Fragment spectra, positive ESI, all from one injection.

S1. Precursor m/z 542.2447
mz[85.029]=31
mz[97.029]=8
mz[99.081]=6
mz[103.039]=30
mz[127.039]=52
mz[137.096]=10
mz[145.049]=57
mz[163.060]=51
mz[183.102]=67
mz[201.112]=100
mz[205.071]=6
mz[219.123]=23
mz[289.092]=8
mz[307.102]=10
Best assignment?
Ion C22H40NO14+, likely [M+NH4]+ of C22H36O14; structure open. RT = 4.3 min

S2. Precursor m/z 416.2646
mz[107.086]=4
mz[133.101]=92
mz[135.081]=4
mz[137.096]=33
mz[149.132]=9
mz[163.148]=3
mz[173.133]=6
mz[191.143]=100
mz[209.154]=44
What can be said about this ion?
Tentative composition C21H38NO7+. RT = 4.7 min

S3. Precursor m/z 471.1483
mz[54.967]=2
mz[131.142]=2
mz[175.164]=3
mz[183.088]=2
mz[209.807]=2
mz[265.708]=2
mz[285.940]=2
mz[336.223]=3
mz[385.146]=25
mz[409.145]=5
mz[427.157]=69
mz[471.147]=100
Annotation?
Unassigned. RT = 4.9 min

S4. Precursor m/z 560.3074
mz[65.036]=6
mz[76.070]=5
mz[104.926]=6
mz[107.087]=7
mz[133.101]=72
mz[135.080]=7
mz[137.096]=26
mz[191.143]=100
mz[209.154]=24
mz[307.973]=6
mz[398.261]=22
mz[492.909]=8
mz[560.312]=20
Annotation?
Ion C27H46NO11+, likely [M+NH4]+ of C27H42O11; structure open. RT = 5.1 min

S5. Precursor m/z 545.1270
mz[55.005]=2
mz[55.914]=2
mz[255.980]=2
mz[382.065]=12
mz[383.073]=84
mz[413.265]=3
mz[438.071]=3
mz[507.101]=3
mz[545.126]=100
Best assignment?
Ion C24H26NaO13+, likely [M+Na]+ of C24H26O13; structure open. RT = 4.7 min.
Structure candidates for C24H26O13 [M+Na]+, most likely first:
0.49 Iridin, COc1cc(-c2coc3cc(OC4OC(CO)C(O)C(O)C4O)c(OC)c(O)c3c2=O)cc(O)c1OC
0.09 Tridaxidone, COc1ccc(-c2oc3cc(OC4OC(CO)C(O)C(O)C4O)c(OC)c(O)c3c(=O)c2OC)c(O)c1
0.08 chrysosplenoside A, COc1cc(O)c2c(=O)c(OC)c(-c3cc(O)c(OC)cc3OC3OC(CO)C(O)C(O)C3O)oc2c1
0.03 COc1cc(O)c2c(=O)c(OC)c(-c3cc(OC)c(O)c(OC4OC(CO)C(O)C(O)C4O)c3)oc2c1
0.31 none of these

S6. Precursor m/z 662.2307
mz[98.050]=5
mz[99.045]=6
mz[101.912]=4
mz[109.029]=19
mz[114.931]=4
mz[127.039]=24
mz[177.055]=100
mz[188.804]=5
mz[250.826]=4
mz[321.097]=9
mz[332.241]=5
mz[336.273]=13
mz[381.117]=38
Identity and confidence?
Ion C28H40NO17+, likely [M+NH4]+ of C28H36O17; structure open. RT = 5.3 min

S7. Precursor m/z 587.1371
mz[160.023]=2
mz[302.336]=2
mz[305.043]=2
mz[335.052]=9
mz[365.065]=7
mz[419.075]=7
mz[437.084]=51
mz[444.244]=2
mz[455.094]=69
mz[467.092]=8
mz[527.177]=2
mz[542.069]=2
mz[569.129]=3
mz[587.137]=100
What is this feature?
Level 3: C26H28O14 | [M+Na]+ | Isovitexin 2''-O-arabinoside or isomer | O=c1cc(-c2ccc(O)cc2)oc2cc(O)c(C3OC(CO)C(O)C(O)C3OC3OCC(O)C(O)C3O)c(O)c12. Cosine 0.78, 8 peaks. RT = 4.3 min

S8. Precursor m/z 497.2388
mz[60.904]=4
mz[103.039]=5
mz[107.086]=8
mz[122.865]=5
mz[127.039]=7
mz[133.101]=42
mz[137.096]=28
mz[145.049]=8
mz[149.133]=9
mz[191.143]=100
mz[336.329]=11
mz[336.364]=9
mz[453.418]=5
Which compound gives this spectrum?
Ion formula C25H37O10+; adduct and structure open. Likely class: Fatty Acyls. RT = 5.1 min

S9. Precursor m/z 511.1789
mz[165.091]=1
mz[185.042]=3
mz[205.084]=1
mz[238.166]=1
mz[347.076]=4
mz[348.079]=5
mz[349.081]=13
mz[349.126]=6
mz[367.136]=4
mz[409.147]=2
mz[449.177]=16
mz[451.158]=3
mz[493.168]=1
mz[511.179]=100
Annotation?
Ion formula C22H32NaO12+; adduct and structure open. RT = 4.6 min

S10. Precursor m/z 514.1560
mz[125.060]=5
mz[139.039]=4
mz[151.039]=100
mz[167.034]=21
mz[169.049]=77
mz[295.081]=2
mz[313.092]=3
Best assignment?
Ion C22H28NO13+, likely [M+NH4]+ of C22H24O13; structure open. Likely class: Tannins. RT = 4.3 min.
Structure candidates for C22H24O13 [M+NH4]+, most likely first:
0.12 COc1cc(C(=O)Oc2cc(OC3OC(CO)C(O)C(O)C3O)cc(O)c2CC(=O)O)ccc1O
0.88 none of these

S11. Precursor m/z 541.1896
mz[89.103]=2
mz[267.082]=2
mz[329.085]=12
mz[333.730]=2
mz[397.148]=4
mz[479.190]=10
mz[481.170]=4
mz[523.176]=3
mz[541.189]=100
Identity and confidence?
Ion C23H34NaO13+, likely [M+Na]+ of C23H34O13; structure open. Likely class: Saccharolipids. RT = 4.2 min.
Structure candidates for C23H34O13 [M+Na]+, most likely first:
0.18 COc1cc(CCCO)cc(OC)c1OC1OC(COC(=O)CC(C)(O)CC(=O)O)C(O)C(O)C1O (in silico)
0.82 none of these

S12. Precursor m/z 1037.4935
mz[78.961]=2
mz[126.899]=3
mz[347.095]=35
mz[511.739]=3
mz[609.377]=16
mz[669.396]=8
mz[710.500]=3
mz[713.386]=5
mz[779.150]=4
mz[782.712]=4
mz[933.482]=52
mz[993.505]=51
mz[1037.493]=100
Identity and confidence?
Ion C50H78NaO21+, likely [M+Na]+ of C50H78O21; structure open. Likely class: Prenol lipids. RT = 5.9 min

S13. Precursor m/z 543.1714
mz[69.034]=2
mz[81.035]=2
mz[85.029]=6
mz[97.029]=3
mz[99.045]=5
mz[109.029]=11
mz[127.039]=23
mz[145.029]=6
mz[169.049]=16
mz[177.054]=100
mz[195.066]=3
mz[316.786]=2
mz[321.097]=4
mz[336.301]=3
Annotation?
Ion formula C24H31O14+; adduct and structure open. RT = 4.8 min

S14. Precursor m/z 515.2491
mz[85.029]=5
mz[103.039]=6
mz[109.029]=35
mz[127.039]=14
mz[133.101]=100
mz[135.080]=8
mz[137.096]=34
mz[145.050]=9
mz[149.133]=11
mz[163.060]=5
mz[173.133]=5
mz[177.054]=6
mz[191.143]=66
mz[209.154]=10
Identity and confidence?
Ion formula C25H39O11+; adduct and structure open. RT = 4.9 min

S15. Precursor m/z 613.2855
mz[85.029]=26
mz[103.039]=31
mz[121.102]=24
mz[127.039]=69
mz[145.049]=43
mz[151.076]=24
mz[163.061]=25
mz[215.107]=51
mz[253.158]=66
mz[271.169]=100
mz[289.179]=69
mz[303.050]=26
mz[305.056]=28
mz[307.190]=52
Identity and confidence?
Ion formula C30H45O13+; adduct and structure open. RT = 4.4 min

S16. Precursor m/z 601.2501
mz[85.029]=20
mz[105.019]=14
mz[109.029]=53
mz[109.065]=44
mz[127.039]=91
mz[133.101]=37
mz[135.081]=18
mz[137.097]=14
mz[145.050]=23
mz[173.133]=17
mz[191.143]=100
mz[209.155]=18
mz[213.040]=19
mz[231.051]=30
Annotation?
Ion formula C28H41O14+; adduct and structure open. RT = 5.6 min

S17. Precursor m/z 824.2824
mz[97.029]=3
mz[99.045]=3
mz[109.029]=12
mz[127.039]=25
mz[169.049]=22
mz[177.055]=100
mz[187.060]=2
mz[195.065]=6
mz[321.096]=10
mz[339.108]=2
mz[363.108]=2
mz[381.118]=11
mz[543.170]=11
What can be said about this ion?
Ion C34H50NO22+, likely [M+NH4]+ of C34H46O22; structure open. RT = 4.8 min

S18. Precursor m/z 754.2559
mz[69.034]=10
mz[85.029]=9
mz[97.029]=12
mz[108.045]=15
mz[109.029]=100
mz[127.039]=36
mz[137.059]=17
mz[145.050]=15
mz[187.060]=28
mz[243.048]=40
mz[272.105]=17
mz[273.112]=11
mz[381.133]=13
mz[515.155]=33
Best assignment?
Ion C34H44NO18+, likely [M+NH4]+ of C34H40O18; structure open. Likely class: Lignan glycosides. RT = 5.0 min

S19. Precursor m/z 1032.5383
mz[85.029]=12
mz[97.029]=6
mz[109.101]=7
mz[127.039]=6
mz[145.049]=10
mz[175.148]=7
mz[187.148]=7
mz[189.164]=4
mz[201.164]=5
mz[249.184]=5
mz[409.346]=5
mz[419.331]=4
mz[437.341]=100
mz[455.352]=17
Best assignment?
Ion C50H82NO21+, likely [M+NH4]+ of C50H78O21; structure open. Likely class: Prenol lipids. RT = 5.9 min

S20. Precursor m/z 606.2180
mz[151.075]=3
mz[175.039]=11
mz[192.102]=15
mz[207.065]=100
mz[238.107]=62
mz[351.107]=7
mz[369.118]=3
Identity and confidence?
Ion C29H36NO13+, likely [M+H]+ of C29H35NO13; structure open. RT = 4.3 min

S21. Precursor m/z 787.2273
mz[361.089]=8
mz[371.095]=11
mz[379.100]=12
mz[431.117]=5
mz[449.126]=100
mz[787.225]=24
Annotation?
Ion C32H44NaO21+, likely [M+Na]+ of C32H44O21; structure open. RT = 4.7 min

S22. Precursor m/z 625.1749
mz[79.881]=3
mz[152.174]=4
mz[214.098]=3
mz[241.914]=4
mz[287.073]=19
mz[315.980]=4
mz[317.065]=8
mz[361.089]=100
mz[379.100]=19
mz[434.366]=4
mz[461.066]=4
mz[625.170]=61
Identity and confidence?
Not annotated. RT = 4.9 min

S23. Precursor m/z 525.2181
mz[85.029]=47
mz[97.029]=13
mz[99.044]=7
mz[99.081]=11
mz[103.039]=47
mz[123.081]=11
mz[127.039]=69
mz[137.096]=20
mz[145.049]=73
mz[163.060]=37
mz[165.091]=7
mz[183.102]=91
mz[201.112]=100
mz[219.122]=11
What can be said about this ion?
Ion formula C22H37O14+; adduct and structure open. RT = 4.3 min

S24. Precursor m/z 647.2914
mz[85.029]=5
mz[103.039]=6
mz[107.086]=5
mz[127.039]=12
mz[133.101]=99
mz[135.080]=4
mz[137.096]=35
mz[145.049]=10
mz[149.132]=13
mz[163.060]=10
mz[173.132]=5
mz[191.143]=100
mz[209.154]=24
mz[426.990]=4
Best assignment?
Ion formula C30H47O15+; adduct and structure open. RT = 4.8 min.
Structure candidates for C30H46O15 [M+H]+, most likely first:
0.15 CC1=CC(=O)CC(C)(C)C1C=CC(C)OC1OC(COC(=O)CC(C)(O)CC(=O)O)C(O)C(O)C1OC1OCC(O)(CO)C1O (in silico)
0.85 none of these

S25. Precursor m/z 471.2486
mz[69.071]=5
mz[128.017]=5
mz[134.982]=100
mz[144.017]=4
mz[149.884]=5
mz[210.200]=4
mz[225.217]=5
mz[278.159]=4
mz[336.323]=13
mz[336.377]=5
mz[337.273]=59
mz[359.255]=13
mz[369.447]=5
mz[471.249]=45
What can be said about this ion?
Ion C22H41NaO7P+, likely [M+Na]+ of C22H41O7P; structure open. RT = 6.8 min.
Structure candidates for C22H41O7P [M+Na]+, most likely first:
0.48 CCCCCC=CCC=CCCCCCCCC(=O)OCC(O)COP(=O)(O)OC
0.06 CCCCCC=CCC=CCCCCCCCC(=O)OC(CO)COP(=O)(O)OC (in silico)
0.46 none of these

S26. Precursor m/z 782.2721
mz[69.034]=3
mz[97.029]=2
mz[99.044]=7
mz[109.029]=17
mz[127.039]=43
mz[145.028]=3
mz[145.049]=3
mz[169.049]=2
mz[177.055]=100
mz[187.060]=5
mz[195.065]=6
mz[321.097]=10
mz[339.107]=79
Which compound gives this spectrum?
Ion C32H48NO21+, likely [M+NH4]+ of C32H44O21; structure open. Likely class: Cinnamic acids and derivatives. RT = 4.7 min

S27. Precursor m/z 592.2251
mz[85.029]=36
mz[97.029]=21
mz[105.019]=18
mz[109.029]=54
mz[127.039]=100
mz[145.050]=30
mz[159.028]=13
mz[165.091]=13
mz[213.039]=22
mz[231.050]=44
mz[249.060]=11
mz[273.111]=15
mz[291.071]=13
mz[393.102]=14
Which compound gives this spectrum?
Ion C25H38NO15+, likely [M+NH4]+ of C25H34O15; structure open. RT = 5.0 min

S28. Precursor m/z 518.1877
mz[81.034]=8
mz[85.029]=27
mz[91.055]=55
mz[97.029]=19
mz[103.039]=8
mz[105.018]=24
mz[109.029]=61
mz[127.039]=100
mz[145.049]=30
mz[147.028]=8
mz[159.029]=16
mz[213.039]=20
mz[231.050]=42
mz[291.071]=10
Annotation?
Ion C22H32NO13+, likely [M+NH4]+ of C22H28O13; structure open. RT = 5.0 min

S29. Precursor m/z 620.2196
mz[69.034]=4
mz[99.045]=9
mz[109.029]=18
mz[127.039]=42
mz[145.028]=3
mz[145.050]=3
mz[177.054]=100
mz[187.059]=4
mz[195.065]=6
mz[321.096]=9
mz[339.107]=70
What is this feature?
Ion C26H38NO16+, likely [M+NH4]+ of C26H34O16; structure open. RT = 4.8 min

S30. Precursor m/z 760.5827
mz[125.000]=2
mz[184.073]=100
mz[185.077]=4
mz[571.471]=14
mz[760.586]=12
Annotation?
phosphatidylcholine; PC 34:1; C42H82NO8P; [M+H]+. RT = 8.3 min

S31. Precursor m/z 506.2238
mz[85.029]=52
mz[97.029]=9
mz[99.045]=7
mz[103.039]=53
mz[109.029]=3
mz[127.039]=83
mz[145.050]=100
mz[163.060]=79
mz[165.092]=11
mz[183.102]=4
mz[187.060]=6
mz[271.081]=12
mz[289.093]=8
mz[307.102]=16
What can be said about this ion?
Ion C22H36NO12+, likely [M+NH4]+ of C22H32O12; structure open. RT = 4.6 min

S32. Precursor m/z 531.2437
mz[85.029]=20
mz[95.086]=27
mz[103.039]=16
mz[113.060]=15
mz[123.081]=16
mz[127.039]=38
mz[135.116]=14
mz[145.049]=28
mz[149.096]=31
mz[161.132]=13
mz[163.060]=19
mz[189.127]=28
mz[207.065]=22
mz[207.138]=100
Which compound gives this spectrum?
Ion formula C25H39O12+; adduct and structure open. RT = 4.4 min

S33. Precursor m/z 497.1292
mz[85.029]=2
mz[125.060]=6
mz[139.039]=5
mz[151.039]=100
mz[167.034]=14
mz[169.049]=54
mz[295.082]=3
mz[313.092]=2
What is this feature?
Ion formula C22H25O13+; adduct and structure open. Likely class: Tannins. RT = 4.3 min

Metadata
Source: Aechmea nudicaulis
Mass spectrometer: Orbitrap Fusion
Sample: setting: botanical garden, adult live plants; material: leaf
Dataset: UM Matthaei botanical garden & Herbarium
